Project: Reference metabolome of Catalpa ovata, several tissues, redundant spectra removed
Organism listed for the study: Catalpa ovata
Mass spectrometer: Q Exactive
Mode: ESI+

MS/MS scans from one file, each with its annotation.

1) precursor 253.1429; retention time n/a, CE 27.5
msms = [(67.055, 39, "C5H7+"), (69.071, 20, "C5H9+"), (79.055, 32, "C6H7+"), (81.070, 79, "C6H9+"), (91.055, 24, "C7H7+"), (93.070, 48, "C7H9+"), (95.050, 20, "C6H7O+"), (95.086, 36, "C7H11+"), (97.065, 20, "C6H9O+"), (98.984, 80), (105.070, 34, "C8H9+"), (107.086, 32, "C8H11+"), (109.065, 35, "C7H9O+"), (119.086, 26, "C9H11+"), (121.065, 100, "C8H9O+"), (133.101, 16, "C10H13+"), (139.075, 19, "C8H11O2+"), (147.117, 30, "C11H15+"), (157.101, 15, "C12H13+ (loss of C2H8O4)"), (161.132, 16, "C12H17+ (loss of C2H4O4)"), (171.117, 18, "C13H15+ (loss of CH6O4)"), (175.112, 17, "C12H15O+ (loss of C2H6O3)"), (189.127, 23, "C13H17O+ (loss of CH2O2 + H2O)"), (193.122, 19, "C12H17O2+ (loss of C2H4O2)"), (199.111, 32, "C14H15O+ (loss of 3 H2O)"), (217.122, 82, "C14H17O2+ (loss of 2 H2O)"), (235.133, 33, "C14H19O3+ (loss of H2O)"), (253.143, 20, "C14H21O4+ (precursor)")]
-> Composition C14H21O4+; not identified further.

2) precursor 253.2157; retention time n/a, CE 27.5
msms = [(55.055, 25, "C4H7+"), (67.055, 72, "C5H7+"), (69.071, 34, "C5H9+"), (71.050, 9, "C4H7O+"), (79.055, 30, "C6H7+"), (81.070, 100, "C6H9+"), (83.086, 18, "C6H11+"), (85.065, 12, "C5H9O+"), (91.055, 17, "C7H7+"), (93.070, 29, "C7H9+"), (95.050, 8, "C6H7O+"), (95.086, 42, "C7H11+"), (97.065, 14, "C6H9O+"), (98.984, 35), (105.070, 13, "C8H9+"), (107.086, 18, "C8H11+"), (109.065, 8, "C7H9O+"), (109.101, 18, "C8H13+"), (119.086, 15, "C9H11+"), (121.065, 9, "C8H9O+"), (121.101, 15, "C9H13+"), (133.101, 11, "C10H13+"), (135.117, 14, "C10H15+"), (147.116, 9), (149.132, 9, "C11H17+"), (217.122, 11), (217.195, 9, "C16H25+ (loss of 2 H2O)"), (253.215, 12, "C16H29O2+ (precursor)")]
-> Composition C16H29O2+; not identified further.

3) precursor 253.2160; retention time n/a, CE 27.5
msms = [(55.055, 38, "C4H7+"), (67.055, 100, "C5H7+"), (69.071, 65, "C5H9+"), (71.050, 15, "C4H7O+"), (79.055, 45, "C6H7+"), (81.070, 98, "C6H9+"), (83.086, 27, "C6H11+"), (85.065, 16, "C5H9O+"), (91.055, 27, "C7H7+"), (93.070, 53, "C7H9+"), (95.086, 83, "C7H11+"), (97.065, 17, "C6H9O+"), (97.102, 17, "C7H13+"), (98.985, 79), (105.070, 24, "C8H9+"), (107.086, 28, "C8H11+"), (109.101, 36, "C8H13+"), (119.086, 15, "C9H11+"), (121.101, 54, "C9H13+"), (123.117, 11, "C9H15+"), (133.101, 21, "C10H13+"), (135.117, 34, "C10H15+"), (147.117, 16), (149.132, 11, "C11H17+"), (161.133, 11), (217.195, 15, "C16H25+ (loss of 2 H2O)"), (235.206, 14, "C16H27O+ (loss of H2O)"), (253.216, 54, "C16H29O2+ (precursor)")]
-> Composition C16H29O2+; not identified further.

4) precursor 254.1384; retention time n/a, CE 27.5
msms = [(56.965, 5), (60.082, 86, "C3H10N+"), (65.039, 6, "C5H5+"), (69.034, 3), (70.066, 4), (79.055, 4, "C6H7+"), (91.055, 8, "C7H7+"), (93.034, 13, "C6H5O+"), (95.050, 3), (98.985, 38), (103.054, 4), (107.049, 4), (110.072, 4), (111.044, 31, "C6H7O2+"), (119.049, 6, "C8H7O+"), (121.065, 5, "C8H9O+"), (123.067, 4), (125.060, 39, "C7H9O2+"), (134.060, 4, "C8H8NO+"), (135.044, 3), (136.061, 9, "C4H10NO4+"), (149.060, 88, "C9H9O2+"), (151.076, 3), (153.054, 100, "C8H9O3+"), (177.055, 6, "C10H9O3+ (loss of C3H11NO)"), (195.065, 67, "C10H11O4+ (loss of C3H9N)"), (195.113, 5), (254.138, 37, "C13H20NO4+ (precursor)")]
-> Composition C13H20NO4+; not identified further.

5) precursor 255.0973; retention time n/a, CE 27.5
msms = [(55.019, 3, "C3H3O+"), (57.034, 5, "C3H5O+"), (61.029, 2, "C2H5O2+"), (69.034, 2, "C4H5O+"), (69.963, 2), (71.013, 1, "C3H3O2+"), (73.029, 4, "C3H5O2+"), (78.034, 1, "C5H4N+"), (80.050, 3, "C5H6N+"), (85.029, 4, "C4H5O2+"), (96.045, 1), (97.029, 2, "C5H5O2+"), (106.029, 6, "C6H4NO+"), (115.039, 2), (123.055, 100, "C6H7N2O+"), (124.039, 7), (133.050, 2), (143.019, 1), (166.050, 1), (185.030, 1)]
-> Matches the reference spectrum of Nicotinamide riboside. Formula C11H15N2O5, ion [M]+, structure C1(O)C(O)C(CO)OC1[n+]1cccc(C(N)=O)c1.

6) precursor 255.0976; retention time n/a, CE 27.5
msms = [(56.966, 35), (57.034, 7, "C3H5O+"), (67.055, 5, "C5H7+"), (69.034, 11, "C4H5O+"), (73.029, 7, "C3H5O2+"), (79.055, 5, "C6H7+"), (81.034, 11, "C5H5O+"), (81.070, 5, "C6H9+"), (83.050, 6, "C5H7O+"), (84.960, 6), (85.029, 11, "C4H5O2+"), (91.054, 9, "C7H7+"), (95.050, 7, "C6H7O+"), (97.029, 8, "C5H5O2+"), (98.976, 8), (98.985, 18), (106.029, 6, "C6H4NO+"), (111.044, 7, "C6H7O2+"), (116.986, 8), (119.019, 9), (123.055, 100, "C6H7N2O+"), (128.986, 9), (131.019, 5), (134.996, 5), (146.996, 10), (174.991, 6), (177.007, 7), (190.986, 9)]
-> Composition C11H15N2O5+; not identified further.

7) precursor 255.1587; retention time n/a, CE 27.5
msms = [(55.055, 10, "C4H7+"), (67.055, 21, "C5H7+"), (69.070, 6, "C5H9+"), (71.050, 6, "C4H7O+"), (79.055, 7, "C6H7+"), (81.070, 24, "C6H9+"), (91.055, 7, "C7H7+"), (93.070, 14, "C7H9+"), (95.049, 11, "C6H7O+"), (95.086, 100, "C7H11+"), (97.065, 7, "C6H9O+"), (97.102, 9, "C7H13+"), (98.984, 22), (105.070, 6, "C8H9+"), (107.086, 4, "C8H11+"), (109.065, 5, "C7H9O+"), (119.085, 4, "C9H11+"), (121.065, 5, "C8H9O+"), (121.101, 5, "C9H13+"), (123.081, 18, "C8H11O+"), (131.049, 4, "C9H7O+"), (149.132, 6, "C11H17+"), (159.117, 7, "C12H15+ (loss of C2H8O4)"), (177.127, 11, "C12H17O+ (loss of C2H6O3)"), (191.142, 7, "C13H19O+ (loss of CH2O2 + H2O)"), (219.137, 4), (237.148, 34, "C14H21O3+ (loss of H2O)"), (255.157, 12, "C14H23O4+ (precursor)")]
-> Composition C14H23O4+; not identified further.

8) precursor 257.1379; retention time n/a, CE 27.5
msms = [(55.055, 5, "C4H7+"), (59.050, 15, "C3H7O+"), (67.055, 7, "C5H7+"), (69.034, 22, "C4H5O+"), (79.055, 6, "C6H7+"), (81.070, 5, "C6H9+"), (83.050, 4, "C5H7O+"), (83.086, 6, "C6H11+"), (91.055, 6, "C7H7+"), (93.070, 7, "C7H9+"), (97.029, 63, "C5H5O2+"), (105.070, 4, "C8H9+"), (107.086, 28, "C8H11+"), (109.101, 12, "C8H13+"), (111.044, 9, "C6H7O2+"), (111.081, 35, "C7H11O+"), (119.086, 4, "C9H11+"), (122.073, 8), (125.096, 24, "C8H13O+"), (127.075, 6, "C7H11O2+"), (135.080, 14, "C9H11O+"), (137.096, 52, "C9H13O+"), (139.075, 5, "C8H11O2+"), (153.091, 100, "C9H13O2+"), (163.075, 11, "C10H11O2+ (loss of C3H10O3)"), (181.086, 13, "C10H13O3+ (loss of C3H8O2)"), (199.097, 8, "C10H15O4+ (loss of C3H6O)"), (239.127, 20, "C13H19O4+ (loss of H2O)")]
-> Likely formula C13H20O5 ([M+H]+, ion C13H21O5+).

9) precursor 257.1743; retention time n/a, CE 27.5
msms = [(55.019, 11, "C3H3O+"), (55.055, 40, "C4H7+"), (67.055, 25, "C5H7+"), (69.071, 40, "C5H9+"), (79.055, 32, "C6H7+"), (81.070, 52, "C6H9+"), (83.086, 40, "C6H11+"), (85.065, 72, "C5H9O+"), (91.055, 18, "C7H7+"), (93.070, 100, "C7H9+"), (95.050, 17, "C6H7O+"), (95.086, 38, "C7H11+"), (97.065, 40, "C6H9O+"), (105.070, 24, "C8H9+"), (107.086, 18, "C8H11+"), (109.065, 25, "C7H9O+"), (111.081, 36, "C7H11O+"), (119.086, 23, "C9H11+"), (121.065, 18, "C8H9O+"), (121.101, 20, "C9H13+"), (123.117, 19, "C9H15+"), (139.075, 88, "C8H11O2+"), (157.086, 89, "C8H13O3+"), (161.132, 34, "C12H17+ (loss of C2H8O4)"), (197.153, 11, "C12H21O2+ (loss of C2H4O2)"), (221.153, 16, "C14H21O2+ (loss of 2 H2O)"), (239.163, 17, "C14H23O3+ (loss of H2O)"), (257.173, 37, "C14H25O4+ (precursor)")]
-> Composition C14H25O4+; not identified further.

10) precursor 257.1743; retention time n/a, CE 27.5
msms = [(55.055, 36, "C4H7+"), (67.055, 38, "C5H7+"), (69.071, 100, "C5H9+"), (71.050, 17, "C4H7O+"), (79.055, 37, "C6H7+"), (81.034, 30, "C5H5O+"), (81.070, 47, "C6H9+"), (83.050, 18, "C5H7O+"), (91.055, 32, "C7H7+"), (93.070, 54, "C7H9+"), (95.086, 45, "C7H11+"), (97.029, 16, "C5H5O2+"), (97.065, 16, "C6H9O+"), (105.070, 21, "C8H9+"), (107.086, 19, "C8H11+"), (109.101, 15, "C8H13+"), (119.086, 29, "C9H11+"), (121.101, 30, "C9H13+"), (133.101, 17, "C10H13+"), (137.096, 16, "C9H13O+"), (139.111, 21, "C9H15O+"), (153.091, 28, "C9H13O2+"), (161.132, 27, "C12H17+ (loss of C2H8O4)"), (175.148, 14, "C13H19+ (loss of CH6O4)"), (179.143, 17, "C12H19O+ (loss of C2H6O3)"), (197.153, 23, "C12H21O2+ (loss of C2H4O2)"), (239.164, 26, "C14H23O3+ (loss of H2O)"), (257.174, 75, "C14H25O4+ (precursor)")]
-> Composition C14H25O4+; not identified further.

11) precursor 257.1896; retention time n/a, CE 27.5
msms = [(69.071, 7, "C5H9+"), (79.055, 7, "C6H7+"), (91.055, 9, "C7H7+"), (93.070, 12, "C7H9+"), (95.086, 12, "C7H11+"), (105.070, 22, "C8H9+"), (107.086, 15, "C8H11+"), (109.101, 10, "C8H13+"), (119.086, 19, "C9H11+"), (121.101, 66, "C9H13+"), (131.085, 16, "C10H11+"), (133.101, 10, "C10H13+"), (135.080, 18, "C9H11O+"), (143.086, 19, "C11H11+"), (145.101, 20, "C11H13+"), (157.101, 24, "C12H13+"), (159.117, 24, "C12H15+ (loss of C6H10O)"), (169.101, 10, "C13H13+ (loss of C5H12O)"), (171.117, 15, "C13H15+ (loss of C5H10O)"), (173.132, 26, "C13H17+ (loss of C5H8O)"), (183.116, 10, "C14H15+ (loss of C4H10O)"), (197.132, 10, "C15H17+ (loss of C3H8O)"), (199.148, 36, "C15H19+ (loss of C3H6O)"), (201.128, 7, "C14H17O+ (loss of C4H8)"), (213.163, 13, "C16H21+ (loss of C2H4O)"), (215.179, 9), (239.180, 15, "C18H23+ (loss of H2O)"), (257.190, 100, "C18H25O+ (precursor)")]
-> Composition C18H25O+; not identified further.

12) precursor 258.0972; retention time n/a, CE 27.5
msms = [(56.966, 5), (69.034, 16, "C4H5O+"), (80.050, 7, "C5H6N+"), (81.034, 5, "C5H5O+"), (82.066, 12, "C5H8N+"), (84.081, 5, "C5H10N+"), (85.029, 14, "C4H5O2+"), (86.097, 3, "C5H12N+"), (91.055, 5, "C7H7+"), (95.049, 3, "C6H7O+"), (97.029, 17, "C5H5O2+"), (98.060, 3, "C5H8NO+"), (98.976, 5), (104.108, 4), (108.045, 17, "C6H6NO+"), (115.039, 5, "C5H7O3+"), (116.986, 3), (119.049, 3, "C8H7O+"), (121.065, 6, "C8H9O+"), (126.055, 47, "C6H8NO2+"), (127.063, 6), (149.060, 5, "C9H9O2+"), (174.043, 5), (186.044, 7), (204.054, 8), (228.054, 6), (240.085, 8), (258.097, 100, "C11H16NO6+ (precursor)")]
-> Composition C11H16NO6+; not identified further.
